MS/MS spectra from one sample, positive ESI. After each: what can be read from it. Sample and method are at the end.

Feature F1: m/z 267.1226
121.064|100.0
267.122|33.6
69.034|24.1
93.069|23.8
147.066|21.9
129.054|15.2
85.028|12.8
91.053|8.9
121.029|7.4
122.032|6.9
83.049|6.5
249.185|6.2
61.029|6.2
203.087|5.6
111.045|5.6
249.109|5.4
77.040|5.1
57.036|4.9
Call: Ion formula C14H19O5+; adduct and structure open. Confidence 1.00. RT = 32 s.
Possible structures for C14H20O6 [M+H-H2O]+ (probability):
  Cc1ccc(C2OC(CO)C(O)C(C(O)CO)O2)cc1 (0.06)
  Cc1ccc(C2OCC(O)C(C(O)C(O)CO)O2)cc1 (0.06)
  something else (0.88)
Peaks:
  83.049 = C5H7O+
  85.028 = C4H5O2+
  91.053 = C7H7+
  93.069 = C7H9+
  111.045 = C6H7O2+
  121.029 = C7H5O2+
  121.064 = C8H9O+
  129.054 = C6H9O3+
  147.066 = C6H11O4+
  267.122 = C14H19O5+ precursor

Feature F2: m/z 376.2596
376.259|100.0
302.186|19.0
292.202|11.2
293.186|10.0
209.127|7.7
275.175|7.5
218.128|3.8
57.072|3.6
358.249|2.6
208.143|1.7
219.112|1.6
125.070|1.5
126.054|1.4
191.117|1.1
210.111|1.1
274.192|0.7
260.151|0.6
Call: Ion formula C21H34N3O3+; adduct and structure open. Likely class: Benzene and substituted derivatives. Confidence 0.94. RT = 32 s.
Peaks:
  125.070 = C6H9N2O+
  126.054 = C6H8NO2+
  191.117 = C11H15N2O+
  208.143 = C11H18N3O+
  209.127 = C11H17N2O2+
  210.111 = C11H16NO3+
  218.128 = C12H16N3O+
  219.112 = C12H15N2O2+
  275.175 = C16H23N2O2+
  292.202 = C16H26N3O2+
  293.186 = C16H25N2O3+
  302.186 = C17H24N3O2+
  358.249 = C21H32N3O2+
  376.259 = C21H34N3O3+ precursor

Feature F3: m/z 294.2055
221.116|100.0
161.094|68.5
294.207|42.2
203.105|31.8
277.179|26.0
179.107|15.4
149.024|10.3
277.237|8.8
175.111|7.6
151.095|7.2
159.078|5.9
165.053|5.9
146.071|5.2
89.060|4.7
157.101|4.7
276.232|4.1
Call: Ion formula C17H28NO3+; adduct and structure open. Confidence 1.00. RT = 58 s.
Peaks:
  149.024 = C8H5O3+
  157.101 = C12H13+
  175.111 = C12H15O+
  179.107 = C11H15O2+
  221.116 = C13H17O3+
  277.179 = C17H25O3+
  294.207 = C17H28NO3+ precursor

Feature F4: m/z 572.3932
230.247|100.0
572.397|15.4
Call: Unknown. RT = 60 s

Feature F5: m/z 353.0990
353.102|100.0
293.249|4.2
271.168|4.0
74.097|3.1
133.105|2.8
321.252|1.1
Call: No confident match or formula. RT = 64 s

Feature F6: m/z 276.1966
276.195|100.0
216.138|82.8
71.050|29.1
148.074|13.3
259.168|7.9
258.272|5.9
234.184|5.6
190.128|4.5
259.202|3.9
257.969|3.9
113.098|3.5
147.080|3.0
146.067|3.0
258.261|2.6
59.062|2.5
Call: Ion formula C17H26NO2+; adduct and structure open. Confidence 0.91. RT = 77 s.
Peaks:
  71.050 = C4H7O+
  216.138 = C14H18NO+
  234.184 = C15H24NO+
  259.168 = C17H23O2+
  276.195 = C17H26NO2+ precursor

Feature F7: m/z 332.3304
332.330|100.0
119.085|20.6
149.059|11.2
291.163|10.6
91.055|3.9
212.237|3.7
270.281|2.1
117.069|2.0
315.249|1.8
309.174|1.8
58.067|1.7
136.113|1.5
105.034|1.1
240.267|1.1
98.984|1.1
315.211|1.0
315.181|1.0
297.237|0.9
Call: Ion formula C23H42N+; adduct and structure open. Likely class: Benzene and substituted derivatives. Confidence 0.98. RT = 83 s.
Peaks:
  91.055 = C7H7+
  117.069 = C9H9+
  119.085 = C9H11+
  212.237 = C14H30N+
  240.267 = C16H34N+
  332.330 = C23H42N+ precursor

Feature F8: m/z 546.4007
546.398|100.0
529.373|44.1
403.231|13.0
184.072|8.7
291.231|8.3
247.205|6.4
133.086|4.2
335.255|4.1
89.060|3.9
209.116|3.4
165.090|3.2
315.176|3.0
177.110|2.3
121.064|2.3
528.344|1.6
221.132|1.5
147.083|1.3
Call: C29H56NO8+; most likely C29H52O8 as [M+NH4]+. No structure assigned. Likely class: Benzene and substituted derivatives. Confidence 0.99. RT = 85 s.
Possible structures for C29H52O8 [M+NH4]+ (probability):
  CCCCCCC(C)(C)c1ccc(OCCOCCOCCOCCOCCOCCOCCO)cc1 (0.31)
  CCCCCCCCCc1ccc(OCCOCCOCCOCCOCCOCCOCCO)cc1 (0.15)
  CCC(C)CCC(CC)c1ccc(OCCOCCOCCOCCOCCOCCOCCO)cc1 (0.05)
  CC(C)CCCCCCc1ccc(OCCOCCOCCOCCOCCOCCOCCO)cc1 (0.04)
  something else (0.45)
Peaks:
  121.064 = C8H9O+
  165.090 = C10H13O2+
  184.072 = C9H12O4+•
  209.116 = C12H17O3+
  247.205 = C17H27O+
  291.231 = C19H31O2+
  403.231 = C20H35O8+
  529.373 = C29H53O8+
  546.398 = C29H56NO8+ precursor

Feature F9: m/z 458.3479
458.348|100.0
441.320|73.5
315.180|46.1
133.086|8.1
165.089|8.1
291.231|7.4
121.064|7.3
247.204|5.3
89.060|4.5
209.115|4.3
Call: C25H48NO6+; most likely C25H44O6 as [M+NH4]+. No structure assigned. Likely class: Benzene and substituted derivatives. Confidence 0.99. RT = 90 s.
Possible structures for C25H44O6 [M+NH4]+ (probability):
  CCCCCCC(C)(C)c1ccc(OCCOCCOCCOCCOCCO)cc1 (0.50)
  CCCCCCCCCc1ccc(OCCOCCOCCOCCOCCO)cc1 (0.06)
  CCC(C)CCC(CC)c1ccc(OCCOCCOCCOCCOCCO)cc1 (0.04)
  CCCCCC(C)(CC)c1ccc(OCCOCCOCCOCCOCCO)cc1 (0.04)
  something else (0.36)
Peaks:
  121.064 = C8H9O+
  247.204 = C17H27O+
  315.180 = C16H27O6+
  441.320 = C25H45O6+
  458.348 = C25H48NO6+ precursor

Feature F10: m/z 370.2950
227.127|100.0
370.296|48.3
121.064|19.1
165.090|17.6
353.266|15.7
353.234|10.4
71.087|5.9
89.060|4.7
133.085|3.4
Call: C21H40NO4+; most likely C21H36O4 as [M+NH4]+. No structure assigned. Confidence 0.98. RT = 98 s.
Possible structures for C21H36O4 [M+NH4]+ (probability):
  CCCCCCC(C)(C)c1ccc(OCCOCCOCCO)cc1 (0.43)
  2-[2-[2-(4-nonylphenoxy)ethoxy]ethoxy]ethanol, CCCCCCCCCc1ccc(OCCOCCOCCO)cc1 (0.03)
  something else (0.54)
Peaks:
  121.064 = C8H9O+
  165.090 = C10H13O2+
  227.127 = C12H19O4+
  353.266 = C21H37O4+
  370.296 = C21H40NO4+ precursor

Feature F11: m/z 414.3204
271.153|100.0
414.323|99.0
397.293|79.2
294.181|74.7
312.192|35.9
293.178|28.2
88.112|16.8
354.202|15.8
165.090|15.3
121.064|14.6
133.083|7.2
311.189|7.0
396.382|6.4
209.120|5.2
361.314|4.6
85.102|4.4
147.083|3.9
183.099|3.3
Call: C23H44NO5+; most likely C23H40O5 as [M+NH4]+. No structure assigned. Confidence 0.98. RT = 98 s.
Possible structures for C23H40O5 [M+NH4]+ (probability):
  CCCCCCC(C)(C)c1ccc(OCCOCCOCCOCCO)cc1 (0.08)
  nonoxynol 4, CCCCCCCCCc1ccc(OCCOCCOCCOCCO)cc1 (0.06)
  something else (0.86)
Peaks:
  121.064 = C8H9O+
  165.090 = C10H13O2+
  271.153 = C14H23O5+
  312.192 = C17H28O5+•
  397.293 = C23H41O5+
  414.323 = C23H44NO5+ precursor

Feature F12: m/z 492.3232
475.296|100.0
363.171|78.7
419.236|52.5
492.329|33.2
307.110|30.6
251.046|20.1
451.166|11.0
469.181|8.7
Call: C28H47NO4P+; most likely C28H43O4P as [M+NH4]+. No structure assigned. Likely class: Organic phosphoric acids and derivatives. Confidence 0.94. RT = 98 s.
Possible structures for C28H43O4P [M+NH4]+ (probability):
  bis(2,4-ditert-butylphenyl) hydrogen phosphate, CC(C)(C)c1ccc(OP(=O)(O)Oc2ccc(C(C)(C)C)cc2C(C)(C)C)c(C(C)(C)C)c1 (0.51)
  something else (0.49)
Peaks:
  251.046 = C12H12O4P+
  307.110 = C16H20O4P+
  363.171 = C20H28O4P+
  419.236 = C24H36O4P+
  475.296 = C28H44O4P+

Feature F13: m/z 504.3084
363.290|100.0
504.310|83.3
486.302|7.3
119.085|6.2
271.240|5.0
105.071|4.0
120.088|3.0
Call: Fragments are those of a lysophosphatidylethanolamine. Mass fits LPE 20:3, C25H46NO7P, as [M+H]+. RT = 103 s.
Peaks:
  105.071 = C8H9+
  119.085 = C9H11+
  271.240 = C20H31+
  363.290 = C23H39O3+
  504.310 = C25H47NO7P+ precursor

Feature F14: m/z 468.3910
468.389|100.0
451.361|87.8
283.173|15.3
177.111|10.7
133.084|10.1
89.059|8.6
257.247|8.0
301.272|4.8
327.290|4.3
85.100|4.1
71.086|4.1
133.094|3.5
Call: C24H54NO7+; most likely C24H50O7 as [M+NH4]+. No structure assigned. Likely class: Organooxygen compounds. Confidence 0.91. RT = 108 s.
Possible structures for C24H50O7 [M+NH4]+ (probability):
  Hexaethylene glycol monododecyl ether, CCCCCCCCCCCCOCCOCCOCCOCCOCCOCCO (0.45)
  CCCCCCCCCCC(C)OCCOCCOCCOCCOCCOCCO (in silico) (0.04)
  CCCCCCCC(CCCC)OCCOCCOCCOCCOCCOCCO (0.03)
  something else (0.48)
Peaks:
  71.086 = C5H11+
  85.100 = C6H13+
  257.247 = C16H33O2+
  283.173 = C12H27O7+
  451.361 = C24H51O7+
  468.389 = C24H54NO7+ precursor

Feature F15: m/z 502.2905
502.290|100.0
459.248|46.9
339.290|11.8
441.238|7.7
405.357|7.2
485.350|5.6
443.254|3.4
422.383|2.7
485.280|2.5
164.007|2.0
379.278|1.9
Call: C23H46NNaO7P+; most likely C23H46NO7P as [M+Na]+. No structure assigned. Likely class: Glycerophospholipids. Confidence 0.95. RT = 109 s.
Peaks:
  339.290 = C21H39O3+
  441.238 = C21H39NaO6P+
  459.248 = C21H41NaO7P+
  502.290 = C23H46NNaO7P+ precursor

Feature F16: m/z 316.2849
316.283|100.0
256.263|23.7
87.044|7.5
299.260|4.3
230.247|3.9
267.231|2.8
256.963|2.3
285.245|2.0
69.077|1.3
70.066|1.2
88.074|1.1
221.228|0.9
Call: Ion formula C18H38NO3+; adduct and structure open. Confidence 1.00. RT = 118 s.
Possible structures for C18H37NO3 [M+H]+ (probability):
  2-[dodecyl(2-hydroxyethyl)amino]ethyl acetate, CCCCCCCCCCCCN(CCO)CCOC(C)=O (0.26)
  something else (0.74)
Peaks:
  87.044 = C4H7O2+
  230.247 = C14H32NO+
  256.263 = C16H34NO+
  267.231 = C17H31O2+
  316.283 = C18H38NO3+ precursor

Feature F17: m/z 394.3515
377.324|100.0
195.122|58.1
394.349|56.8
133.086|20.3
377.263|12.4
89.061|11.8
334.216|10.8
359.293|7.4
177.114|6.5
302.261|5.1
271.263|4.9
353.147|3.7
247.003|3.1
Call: C21H48NO5+; most likely C21H44O5 as [M+NH4]+. No structure assigned. Likely class: Organooxygen compounds. Confidence 0.92. RT = 139 s.
Possible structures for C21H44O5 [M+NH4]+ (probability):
  2-[2-[2-(2-tridecoxyethoxy)ethoxy]ethoxy]ethanol, CCCCCCCCCCCCCOCCOCCOCCOCCO (0.26)
  2-[2-[2-[2-(11-methyldodecoxy)ethoxy]ethoxy]ethoxy]ethanol, CC(C)CCCCCCCCCCOCCOCCOCCOCCO (0.03)
  something else (0.71)
Peaks:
  195.122 = C8H19O5+
  377.324 = C21H45O5+
  394.349 = C21H48NO5+ precursor

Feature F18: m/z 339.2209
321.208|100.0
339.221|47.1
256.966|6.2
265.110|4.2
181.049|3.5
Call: Unknown. RT = 145 s

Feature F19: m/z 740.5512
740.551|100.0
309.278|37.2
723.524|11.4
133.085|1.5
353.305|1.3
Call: C38H78NO12+; most likely C38H74O12 as [M+NH4]+. No structure assigned. Likely class: Fatty Acyls. Confidence 0.97. RT = 169 s.
Possible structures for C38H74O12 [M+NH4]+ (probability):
  CCCCCCCCC=CCCCCCCCC(=O)OCCOCCOCCOCCOCCOCCOCCOCCOCCOCCO (in silico) (0.19)
  something else (0.81)
Peaks:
  309.278 = C20H37O2+
  723.524 = C38H75O12+
  740.551 = C38H78NO12+ precursor

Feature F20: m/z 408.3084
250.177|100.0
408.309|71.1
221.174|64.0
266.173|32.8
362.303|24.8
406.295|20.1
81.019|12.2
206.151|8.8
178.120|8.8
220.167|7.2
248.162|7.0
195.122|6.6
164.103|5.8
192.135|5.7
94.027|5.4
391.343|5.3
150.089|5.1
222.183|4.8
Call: No annotation. RT = 181 s

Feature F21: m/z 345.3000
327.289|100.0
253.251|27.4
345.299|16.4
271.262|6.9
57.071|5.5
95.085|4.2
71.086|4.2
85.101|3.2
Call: Ion formula C20H41O4+; adduct and structure open. Likely class: Glycerolipids. Confidence 1.00. RT = 188 s.
Peaks:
  71.086 = C5H11+
  95.085 = C7H11+
  253.251 = C17H33O+
  271.262 = C17H35O2+
  327.289 = C20H39O3+
  345.299 = C20H41O4+ precursor

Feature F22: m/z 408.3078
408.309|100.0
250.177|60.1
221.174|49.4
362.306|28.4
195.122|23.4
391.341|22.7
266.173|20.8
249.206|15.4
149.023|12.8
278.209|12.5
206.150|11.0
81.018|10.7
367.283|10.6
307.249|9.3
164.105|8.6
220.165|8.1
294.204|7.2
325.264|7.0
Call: Unknown. RT = 191 s

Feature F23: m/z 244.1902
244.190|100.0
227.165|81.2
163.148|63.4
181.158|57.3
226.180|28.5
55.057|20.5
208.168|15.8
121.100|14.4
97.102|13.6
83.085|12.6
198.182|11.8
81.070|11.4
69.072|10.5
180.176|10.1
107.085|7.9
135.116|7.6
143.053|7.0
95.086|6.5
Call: Ion formula C13H26NO3+; adduct and structure open. Likely class: Fatty Acyls. Confidence 1.00. RT = 198 s.
Possible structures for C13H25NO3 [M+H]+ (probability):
  13-amino-13-oxotridecanoic acid, NC(=O)CCCCCCCCCCCC(=O)O (in silico) (0.11)
  something else (0.89)
Peaks:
  81.070 = C6H9+
  83.085 = C6H11+
  97.102 = C7H13+
  107.085 = C8H11+
  121.100 = C9H13+
  135.116 = C10H15+
  163.148 = C12H19+
  181.158 = C12H21O+
  208.168 = C13H22NO+
  226.180 = C13H24NO2+
  227.165 = C13H23O3+
  244.190 = C13H26NO3+ precursor

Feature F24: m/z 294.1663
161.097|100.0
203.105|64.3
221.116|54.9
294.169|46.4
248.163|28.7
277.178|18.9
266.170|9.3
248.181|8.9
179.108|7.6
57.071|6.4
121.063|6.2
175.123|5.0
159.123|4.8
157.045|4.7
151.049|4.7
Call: Not annotated. RT = 198 s

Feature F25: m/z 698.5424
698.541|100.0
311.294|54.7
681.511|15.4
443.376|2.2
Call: C36H76NO11+; most likely C36H72O11 as [M+NH4]+. No structure assigned. Likely class: Fatty Acyls. Confidence 0.95. RT = 215 s.
Possible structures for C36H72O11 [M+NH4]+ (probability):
  CCCCCCCCCCCCCCCCCC(=O)OCCOCCOCCOCCOCCOCCOCCOCCOCCO (0.49)
  something else (0.51)
Peaks:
  311.294 = C20H39O2+
  681.511 = C36H73O11+
  698.541 = C36H76NO11+ precursor

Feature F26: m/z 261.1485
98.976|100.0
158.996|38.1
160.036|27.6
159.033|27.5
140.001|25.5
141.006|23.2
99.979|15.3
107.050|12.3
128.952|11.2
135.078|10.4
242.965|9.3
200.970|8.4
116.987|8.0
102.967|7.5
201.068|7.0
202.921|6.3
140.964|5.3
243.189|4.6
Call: Unassigned. RT = 221 s

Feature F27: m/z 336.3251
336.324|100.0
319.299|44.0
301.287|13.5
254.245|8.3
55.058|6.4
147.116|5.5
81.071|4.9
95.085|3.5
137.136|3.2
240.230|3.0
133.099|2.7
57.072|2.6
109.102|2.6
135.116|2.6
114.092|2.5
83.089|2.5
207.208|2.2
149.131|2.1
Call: Ion formula C22H42NO+; adduct and structure open. Confidence 0.97. RT = 231 s.
Peaks:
  95.085 = C7H11+
  114.092 = C6H12NO+
  147.116 = C11H15+
  301.287 = C22H37+
  319.299 = C22H39O+
  336.324 = C22H42NO+ precursor

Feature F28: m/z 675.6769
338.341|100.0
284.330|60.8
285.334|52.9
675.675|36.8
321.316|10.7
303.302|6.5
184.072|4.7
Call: Ion formula C44H87N2O2+; adduct and structure open. Confidence 0.93. RT = 274 s.
Peaks:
  284.330 = C19H42N+
  303.302 = C17H39N2O2+
  321.316 = C22H41O+
  338.341 = C22H44NO+
  675.675 = C44H87N2O2+ precursor

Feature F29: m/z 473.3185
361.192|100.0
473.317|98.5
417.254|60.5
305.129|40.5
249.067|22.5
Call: C29H46O3P+; most likely C29H45O3P as [M+H]+. No structure assigned. Likely class: Benzene and substituted derivatives. Confidence 0.92. RT = 276 s.
Possible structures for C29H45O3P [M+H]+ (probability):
  CC(C)(C)c1ccc(OP(C)(=O)Oc2ccc(C(C)(C)C)cc2C(C)(C)C)c(C(C)(C)C)c1 (0.25)
  bis(2,4-ditert-butylphenyl) methyl phosphite, COP(Oc1ccc(C(C)(C)C)cc1C(C)(C)C)Oc1ccc(C(C)(C)C)cc1C(C)(C)C (0.14)
  Cc1cc(C(C)(C)C)c(OP(O)Oc2ccc(C(C)(C)C)cc2C(C)(C)C)c(C(C)(C)C)c1 (0.11)
  something else (0.50)
Peaks:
  249.067 = C13H14O3P+
  305.129 = C17H22O3P+
  361.192 = C21H30O3P+
  417.254 = C25H38O3P+
  473.317 = C29H46O3P+ precursor

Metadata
Organism or sample type: Homo sapiens
Genotype: GCKR wild type overexpression
Strain: Huh7 Lok cell line
Time: 24 h
Treatment: oleic acid
Dose: 200 uM
Material: cells
Medium: delipidated serum DMEM
Method: QTOF positive mode
Title: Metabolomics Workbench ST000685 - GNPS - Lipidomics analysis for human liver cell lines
